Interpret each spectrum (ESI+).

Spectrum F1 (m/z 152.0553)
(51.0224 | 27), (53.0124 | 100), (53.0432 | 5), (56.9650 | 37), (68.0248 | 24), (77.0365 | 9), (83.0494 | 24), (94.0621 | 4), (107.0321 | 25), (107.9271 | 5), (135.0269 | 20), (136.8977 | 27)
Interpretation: Ion formula C5H6N5O+; adduct and structure open. Confidence 0.98. It comes off at 154 s.
Peaks:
- 53.0124 C2HN2+ (C3H5N3O lost)

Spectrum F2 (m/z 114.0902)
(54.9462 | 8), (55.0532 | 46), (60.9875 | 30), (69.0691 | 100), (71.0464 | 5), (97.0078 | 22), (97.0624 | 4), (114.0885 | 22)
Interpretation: Ion formula C6H12NO+; adduct and structure open. Confidence 0.99. It comes off at 410 s.
Peaks:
- 69.0691 C5H9+ (CH3NO lost)
- 55.0532 C4H7+ (C2H5NO lost)

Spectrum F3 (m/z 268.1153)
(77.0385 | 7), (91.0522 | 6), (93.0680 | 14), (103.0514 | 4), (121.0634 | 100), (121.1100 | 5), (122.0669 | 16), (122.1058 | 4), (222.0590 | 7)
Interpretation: Ion formula C13H18NO5+; adduct and structure open. Confidence 0.94. It comes off at 170 s.
Peaks:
- 121.0634 C8H9O+
- 77.0385 C6H5+

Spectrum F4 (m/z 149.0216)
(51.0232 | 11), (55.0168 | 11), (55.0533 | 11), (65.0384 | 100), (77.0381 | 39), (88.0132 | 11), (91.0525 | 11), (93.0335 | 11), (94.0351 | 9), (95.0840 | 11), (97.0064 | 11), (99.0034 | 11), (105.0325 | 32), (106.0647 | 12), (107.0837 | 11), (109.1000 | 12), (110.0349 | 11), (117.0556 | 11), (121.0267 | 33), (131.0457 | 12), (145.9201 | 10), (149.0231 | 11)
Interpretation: Ion formula C8H5O3+; adduct and structure open. Confidence 0.96. It comes off at 270 s.
Peaks:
- 149.0231 C8H5O3+ precursor
- 121.0267 C7H5O2+ (CO lost)
- 105.0325 C7H5O+ (CO2 lost)
- 93.0335 C6H5O+ (C2O2 lost)
- 77.0381 C6H5+ (C2O3 lost)
- 65.0384 C5H5+ (C3O3 lost)
- 51.0232 C4H3+ (C4H2O3 lost)

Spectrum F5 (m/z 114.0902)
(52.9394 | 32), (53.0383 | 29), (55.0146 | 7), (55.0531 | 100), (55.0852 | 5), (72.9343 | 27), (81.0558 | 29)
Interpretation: Likely formula C6H11NO ([M+H]+, ion C6H12NO+). Confidence 0.97. It comes off at 350 s.
Peaks:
- 55.0531 C4H7+ (C2H5NO lost)
- 53.0383 C4H5+ (C2H7NO lost)

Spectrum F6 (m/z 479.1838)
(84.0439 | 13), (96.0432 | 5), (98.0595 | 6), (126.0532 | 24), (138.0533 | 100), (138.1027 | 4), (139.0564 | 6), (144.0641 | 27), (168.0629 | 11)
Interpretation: Ion formula C19H31N2O12+; adduct and structure open. Confidence 1.00. It comes off at 164 s.
Peaks:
- 144.0641 C6H10NO3+
- 138.0533 C7H8NO2+
- 126.0532 C6H8NO2+
- 98.0595 C5H8NO+
- 96.0432 C5H6NO+
- 84.0439 C4H6NO+

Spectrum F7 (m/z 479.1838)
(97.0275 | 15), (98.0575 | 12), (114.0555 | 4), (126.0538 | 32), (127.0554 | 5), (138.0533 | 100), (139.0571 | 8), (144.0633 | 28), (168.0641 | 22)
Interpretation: Ion formula C19H31N2O12+; adduct and structure open. Confidence 1.00. It comes off at 169 s.
Peaks:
- 168.0641 C8H10NO3+
- 144.0633 C6H10NO3+
- 138.0533 C7H8NO2+
- 126.0538 C6H8NO2+
- 97.0275 C5H5O2+

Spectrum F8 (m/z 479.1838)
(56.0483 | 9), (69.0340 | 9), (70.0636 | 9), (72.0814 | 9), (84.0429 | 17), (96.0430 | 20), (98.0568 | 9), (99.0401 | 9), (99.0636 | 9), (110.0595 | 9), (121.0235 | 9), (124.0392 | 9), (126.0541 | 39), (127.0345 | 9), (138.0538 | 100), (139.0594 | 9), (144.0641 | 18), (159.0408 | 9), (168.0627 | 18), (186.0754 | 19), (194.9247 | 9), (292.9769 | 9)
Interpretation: Ion formula C19H31N2O12+; adduct and structure open. Confidence 1.00. It comes off at 183 s.
Peaks:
- 292.9769 C8H5O12+
- 186.0754 C8H12NO4+
- 144.0641 C6H10NO3+
- 138.0538 C7H8NO2+
- 126.0541 C6H8NO2+
- 124.0392 C6H6NO2+
- 121.0235 C2H5N2O4+
- 110.0595 C6H8NO+
- 96.0430 C5H6NO+
- 84.0429 C4H6NO+
- 70.0636 C4H8N+
- 69.0340 C4H5O+
- 56.0483 C3H6N+

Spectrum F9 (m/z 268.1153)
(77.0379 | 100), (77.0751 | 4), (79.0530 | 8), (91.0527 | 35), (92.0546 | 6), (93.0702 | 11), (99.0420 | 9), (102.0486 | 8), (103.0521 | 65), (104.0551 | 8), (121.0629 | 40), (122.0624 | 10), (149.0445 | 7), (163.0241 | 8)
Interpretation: Ion formula C13H18NO5+; adduct and structure open. Confidence 0.95. It comes off at 170 s.
Peaks:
- 121.0629 C8H9O+
- 93.0702 C7H9+
- 91.0527 C7H7+
- 79.0530 C6H7+
- 77.0379 C6H5+

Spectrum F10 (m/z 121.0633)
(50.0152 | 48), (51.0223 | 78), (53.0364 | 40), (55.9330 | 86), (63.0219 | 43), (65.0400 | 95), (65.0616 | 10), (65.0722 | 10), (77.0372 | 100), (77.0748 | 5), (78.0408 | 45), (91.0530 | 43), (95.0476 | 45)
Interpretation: Ion formula C8H9O+; adduct and structure open. Confidence 0.91. It comes off at 405 s.
Peaks:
- 95.0476 C6H7O+ (C2H2 lost)
- 91.0530 C7H7+ (CH2O lost)
- 77.0372 C6H5+ (C2H4O lost)
- 63.0219 C5H3+ (C3H6O lost)
- 51.0223 C4H3+ (C4H6O lost)
- 50.0152 C4H2+•

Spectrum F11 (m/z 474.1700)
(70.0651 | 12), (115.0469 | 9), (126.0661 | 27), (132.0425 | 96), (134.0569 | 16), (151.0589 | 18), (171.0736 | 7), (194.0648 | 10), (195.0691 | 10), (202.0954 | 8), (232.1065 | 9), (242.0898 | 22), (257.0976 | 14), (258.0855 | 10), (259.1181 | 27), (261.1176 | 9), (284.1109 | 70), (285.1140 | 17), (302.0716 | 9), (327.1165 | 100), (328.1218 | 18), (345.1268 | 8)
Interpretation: Likely formula C20H23N7O7 ([M+H]+, ion C20H24N7O7+). Confidence 0.96. It comes off at 426 s.
Peaks:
- 345.1268 C15H17N6O4+
- 302.0716 C9H12N5O7+
- 261.1176 C9H17N4O5+
- 258.0855 C13H12N3O3+
- 257.0976 C8H13N6O4+
- 242.0898 C13H12N3O2+
- 232.1065 C12H14N3O2+
- 202.0954 C11H12N3O+
- 151.0589 C5H11O5+
- 132.0425 C8H6NO+
- 70.0651 C4H8N+
Chance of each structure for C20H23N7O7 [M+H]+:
- CN1C(=O)c2nc(N)nc(=O)n2CC1CNc1ccc(C(=O)NC(CCC(=O)O)C(=O)O)cc1: 26%
- Folinic acid, Nc1nc(=O)c2c([nH]1)NCC(CNc1ccc(C(=O)NC(CCC(=O)O)C(=O)O)cc1)N2C=O: 21%
- not listed: 53%

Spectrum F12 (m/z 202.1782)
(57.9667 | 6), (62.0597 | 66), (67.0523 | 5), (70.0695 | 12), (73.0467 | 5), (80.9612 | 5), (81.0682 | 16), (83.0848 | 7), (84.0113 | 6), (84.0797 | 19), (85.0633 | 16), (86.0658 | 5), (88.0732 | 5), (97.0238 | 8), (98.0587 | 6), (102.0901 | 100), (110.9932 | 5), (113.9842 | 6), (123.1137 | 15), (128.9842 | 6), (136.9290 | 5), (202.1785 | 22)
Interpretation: [M+H]+ of C11H23NO2: 4-Hydroxy-1-(2-hydroxyethyl)-2,2,6,6-tetramethylpiperidine, CC1(C)CC(O)CC(C)(C)N1CCO. Confidence 1.00. It comes off at 128 s.
Peaks:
- 202.1785 C11H24NO2+ precursor
- 102.0901 C5H12NO+
- 98.0587 C5H8NO+
- 85.0633 C5H9O+
- 84.0797 C5H10N+ tetrahydropyridinium (piperidine type)
- 83.0848 C6H11+
- 81.0682 C6H9+
- 62.0597 C2H8NO+
Chance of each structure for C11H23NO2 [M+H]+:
- 4-Hydroxy-1-(2-hydroxyethyl)-2,2,6,6-tetramethylpiperidine, CC1(C)CC(O)CC(C)(C)N1CCO: 100%
- not listed: 0%

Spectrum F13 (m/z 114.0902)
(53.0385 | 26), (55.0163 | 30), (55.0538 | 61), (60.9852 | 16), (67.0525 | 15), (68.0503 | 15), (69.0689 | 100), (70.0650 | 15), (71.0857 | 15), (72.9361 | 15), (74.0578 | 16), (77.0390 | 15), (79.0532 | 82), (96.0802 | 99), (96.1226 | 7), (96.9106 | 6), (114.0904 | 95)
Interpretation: Ion formula C6H12NO+; adduct and structure open. Confidence 1.00. It comes off at 361 s.
Peaks:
- 114.0904 C6H12NO+ precursor
- 96.0802 C6H10N+ (H2O lost)
- 79.0532 C6H7+ (H2O + NH3 lost)
- 71.0857 C5H11+ (HNCO lost)
- 70.0650 C4H8N+ (C2H4O lost)
- 69.0689 C5H9+ (CH3NO lost)
- 55.0538 C4H7+ (C2H5NO lost)
- 55.0163 C3H3O+ (C3H9N lost)
- 53.0385 C4H5+ (C2H7NO lost)

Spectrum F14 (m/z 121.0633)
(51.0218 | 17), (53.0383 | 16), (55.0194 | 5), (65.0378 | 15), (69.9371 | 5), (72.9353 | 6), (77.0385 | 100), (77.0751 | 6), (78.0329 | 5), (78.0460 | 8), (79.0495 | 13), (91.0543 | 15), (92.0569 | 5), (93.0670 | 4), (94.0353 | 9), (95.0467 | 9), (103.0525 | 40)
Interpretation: Ion formula C8H9O+; adduct and structure open. Confidence 1.00. It comes off at 401 s.
Peaks:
- 103.0525 C8H7+ (H2O lost)
- 91.0543 C7H7+ (CH2O lost)
- 77.0385 C6H5+ (C2H4O lost)
- 65.0378 C5H5+ (C3H4O lost)
- 53.0383 C4H5+ (C4H4O lost)
- 51.0218 C4H3+ (C4H6O lost)

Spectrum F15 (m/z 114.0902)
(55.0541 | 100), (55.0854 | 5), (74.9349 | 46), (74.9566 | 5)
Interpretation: Ion formula C6H12NO+; adduct and structure open. Confidence 0.95. It comes off at 374 s.
Peaks:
- 55.0541 C4H7+ (C2H5NO lost)

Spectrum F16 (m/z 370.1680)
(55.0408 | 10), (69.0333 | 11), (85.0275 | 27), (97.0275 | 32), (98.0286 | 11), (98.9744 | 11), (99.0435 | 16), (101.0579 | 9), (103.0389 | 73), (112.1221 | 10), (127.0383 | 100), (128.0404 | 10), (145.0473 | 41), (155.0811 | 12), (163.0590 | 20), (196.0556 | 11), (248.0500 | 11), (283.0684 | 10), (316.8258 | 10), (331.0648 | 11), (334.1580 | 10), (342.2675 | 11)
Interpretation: Likely formula C14H24O10 ([M+NH4]+, ion C14H28NO10+). Likely class: Saccharolipids. Confidence 0.93. It comes off at 309 s.
Peaks:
- 163.0590 C6H11O5+
- 145.0473 C6H9O4+
- 127.0383 C6H7O3+
- 103.0389 C4H7O3+
- 101.0579 C5H9O2+
- 99.0435 C5H7O2+
- 97.0275 C5H5O2+
- 85.0275 C4H5O2+
- 69.0333 C4H5O+
Chance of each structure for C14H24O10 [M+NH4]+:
- CCOC1OC(COC(=O)CC(C)(O)CC(=O)O)C(O)C(O)C1O: 22%
- CCOC1OC(CO)C(OC(=O)CC(C)(O)CC(=O)O)C(O)C1O: 7%
- not listed: 71%

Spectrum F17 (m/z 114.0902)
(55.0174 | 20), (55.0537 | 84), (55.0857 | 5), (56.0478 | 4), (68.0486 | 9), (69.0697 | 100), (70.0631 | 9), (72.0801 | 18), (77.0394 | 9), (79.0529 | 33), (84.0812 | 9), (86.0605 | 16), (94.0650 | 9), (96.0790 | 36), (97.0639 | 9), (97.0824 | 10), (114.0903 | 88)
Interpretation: Ion formula C6H12NO+; adduct and structure open. Confidence 1.00. It comes off at 354 s.
Peaks:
- 114.0903 C6H12NO+ precursor
- 97.0639 C6H9O+ (NH3 lost)
- 96.0790 C6H10N+ (H2O lost)
- 79.0529 C6H7+ (H2O + NH3 lost)
- 72.0801 C4H10N+ (C2H2O lost)
- 69.0697 C5H9+ (CH3NO lost)
- 68.0486 C4H6N+ (C2H6O lost)
- 55.0537 C4H7+ (C2H5NO lost)
- 55.0174 C3H3O+ (C3H9N lost)

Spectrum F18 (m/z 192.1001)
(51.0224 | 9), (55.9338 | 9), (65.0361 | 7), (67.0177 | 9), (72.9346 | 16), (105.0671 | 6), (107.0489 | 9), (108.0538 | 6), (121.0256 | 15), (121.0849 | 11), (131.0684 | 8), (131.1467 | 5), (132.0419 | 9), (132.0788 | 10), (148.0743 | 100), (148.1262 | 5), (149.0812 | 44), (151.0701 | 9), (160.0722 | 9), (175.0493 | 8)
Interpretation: Ion formula C11H14NO2+; adduct and structure open. Confidence 0.98. It comes off at 356 s.
Peaks:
- 149.0812 C9H11NO+•
- 148.0743 C9H10NO+ (C2H4O lost)
- 132.0788 C9H10N+ (C2H4O2 lost)
- 107.0489 C7H7O+ (C4H7NO lost)
- 67.0177 C4H3O+
- 51.0224 C4H3+

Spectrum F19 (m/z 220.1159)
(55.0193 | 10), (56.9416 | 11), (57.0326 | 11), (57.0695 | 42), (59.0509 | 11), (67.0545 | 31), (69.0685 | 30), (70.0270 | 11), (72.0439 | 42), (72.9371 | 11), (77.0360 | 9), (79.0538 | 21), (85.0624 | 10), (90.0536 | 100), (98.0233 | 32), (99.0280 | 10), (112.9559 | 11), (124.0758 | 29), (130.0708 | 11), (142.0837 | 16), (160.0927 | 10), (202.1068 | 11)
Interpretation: Level 3: C9H17NO5 | [M+H]+ | pantothenic acid or isomer | CC(C)(CO)C(O)C(=O)NCCC(=O)O. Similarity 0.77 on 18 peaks. It comes off at 192 s.
Peaks:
- 202.1068 C9H16NO4+ (H2O lost)
- 98.0233 C4H4NO2+
- 90.0536 C3H8NO2+
- 72.0439 C3H6NO+
- 69.0685 C5H9+
- 67.0545 C5H7+
- 57.0695 C4H9+

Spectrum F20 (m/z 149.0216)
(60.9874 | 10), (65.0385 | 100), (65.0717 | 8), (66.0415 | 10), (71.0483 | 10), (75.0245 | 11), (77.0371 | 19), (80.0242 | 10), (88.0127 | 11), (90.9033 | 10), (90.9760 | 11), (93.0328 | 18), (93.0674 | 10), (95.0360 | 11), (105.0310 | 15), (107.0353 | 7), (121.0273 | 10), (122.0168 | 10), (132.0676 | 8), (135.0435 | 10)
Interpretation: Ion formula C8H5O3+; adduct and structure open. Confidence 0.97. It comes off at 536 s.
Peaks:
- 121.0273 C7H5O2+ (CO lost)
- 93.0328 C6H5O+ (C2O2 lost)
- 80.0242 C5H4O+•
- 77.0371 C6H5+ (C2O3 lost)
- 65.0385 C5H5+ (C3O3 lost)

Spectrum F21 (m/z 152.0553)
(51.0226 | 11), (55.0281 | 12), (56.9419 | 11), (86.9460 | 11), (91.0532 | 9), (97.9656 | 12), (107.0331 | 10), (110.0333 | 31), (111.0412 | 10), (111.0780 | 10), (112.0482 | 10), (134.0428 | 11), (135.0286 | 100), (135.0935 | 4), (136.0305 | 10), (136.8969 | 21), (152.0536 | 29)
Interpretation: Ion formula C5H6N5O+; adduct and structure open. Confidence 1.00. It comes off at 154 s.
Peaks:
- 152.0536 C5H6N5O+ precursor
- 135.0286 C5H3N4O+ (NH3 lost)
- 111.0412 C4H5N3O+•
- 110.0333 C4H4N3O+ (CH2N2 lost)
- 55.0281 C2H3N2+ (C3H3N3O lost)

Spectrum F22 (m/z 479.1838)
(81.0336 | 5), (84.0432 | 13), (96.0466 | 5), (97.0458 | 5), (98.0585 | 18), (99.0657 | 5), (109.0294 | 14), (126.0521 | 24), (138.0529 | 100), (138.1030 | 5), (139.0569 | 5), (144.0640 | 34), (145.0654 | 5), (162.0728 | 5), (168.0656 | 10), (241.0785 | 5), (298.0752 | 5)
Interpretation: Ion formula C19H31N2O12+; adduct and structure open. Confidence 1.00. It comes off at 172 s.
Peaks:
- 298.0752 C9H16NO10+
- 241.0785 C10H13N2O5+
- 144.0640 C6H10NO3+
- 138.0529 C7H8NO2+
- 98.0585 C5H8NO+
- 84.0432 C4H6NO+
- 81.0336 C5H5O+

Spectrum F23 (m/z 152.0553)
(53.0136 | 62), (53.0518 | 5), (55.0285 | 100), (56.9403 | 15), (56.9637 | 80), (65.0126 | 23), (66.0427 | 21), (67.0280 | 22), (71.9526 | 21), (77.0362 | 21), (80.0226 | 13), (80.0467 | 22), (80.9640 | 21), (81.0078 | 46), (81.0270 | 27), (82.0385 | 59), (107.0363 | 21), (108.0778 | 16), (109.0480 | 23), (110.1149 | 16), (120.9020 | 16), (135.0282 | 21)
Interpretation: Ion formula C5H6N5O+; adduct and structure open. Confidence 1.00. It comes off at 139 s.
Peaks:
- 135.0282 C5H3N4O+ (NH3 lost)
- 82.0385 C3H4N3+ (C2H2N2O lost)
- 81.0078 C3HN2O+ (C2H5N3 lost)
- 80.0226 C3H2N3+ (C2H4N2O lost)
- 67.0280 C3H3N2+ (C2H3N3O lost)
- 65.0126 C3HN2+ (C2H5N3O lost)
- 55.0285 C2H3N2+ (C3H3N3O lost)
- 53.0136 C2HN2+ (C3H5N3O lost)

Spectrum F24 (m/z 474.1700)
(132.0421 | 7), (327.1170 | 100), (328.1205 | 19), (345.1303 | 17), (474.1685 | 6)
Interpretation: Likely formula C20H23N7O7 ([M+H]+, ion C20H24N7O7+). Confidence 0.91. It comes off at 425 s.
Chance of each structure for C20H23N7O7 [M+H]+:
- Folinic acid, Nc1nc(=O)c2c([nH]1)NCC(CNc1ccc(C(=O)NC(CCC(=O)O)C(=O)O)cc1)N2C=O: 44%
- CN1C(=O)c2nc(N)nc(=O)n2CC1CNc1ccc(C(=O)NC(CCC(=O)O)C(=O)O)cc1: 13%
- Nc1nc(O)c2c(n1)NC(CNc1ccc(C(=O)NC(CCC(=O)O)C(=O)O)cc1)CN2C=O: 12%
- 10-Formyltetrahydrofolate, Nc1nc2c(c(=O)[nH]1)NC(CN(C=O)c1ccc(C(=O)NC(CCC(=O)O)C(=O)O)cc1)CN2: 7%
- not listed: 24%

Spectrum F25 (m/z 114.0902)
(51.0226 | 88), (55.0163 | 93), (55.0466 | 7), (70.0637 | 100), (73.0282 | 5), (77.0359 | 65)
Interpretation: Likely formula C6H11NO ([M+H]+, ion C6H12NO+). Confidence 0.99. It comes off at 361 s.
Peaks:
- 70.0637 C4H8N+ (C2H4O lost)
- 55.0163 C3H3O+ (C3H9N lost)
- 51.0226 C4H3+ (C2H9NO lost)
Chance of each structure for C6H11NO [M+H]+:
- 2,4,5-trimethyl-2,5-dihydro-1,3-oxazole, CC1=NC(C)OC1C: 13%
- 5,6-dimethyl-3,6-dihydro-2H-oxazine, CC1=CCNOC1C: 3%
- not listed: 84%

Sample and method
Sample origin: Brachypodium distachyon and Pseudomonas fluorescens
Mass spectrometer: 6520 Quadrupole Time-of-Flight LC/MS
Strain: Bd21 and SBW25
Material: plant growth solution
Data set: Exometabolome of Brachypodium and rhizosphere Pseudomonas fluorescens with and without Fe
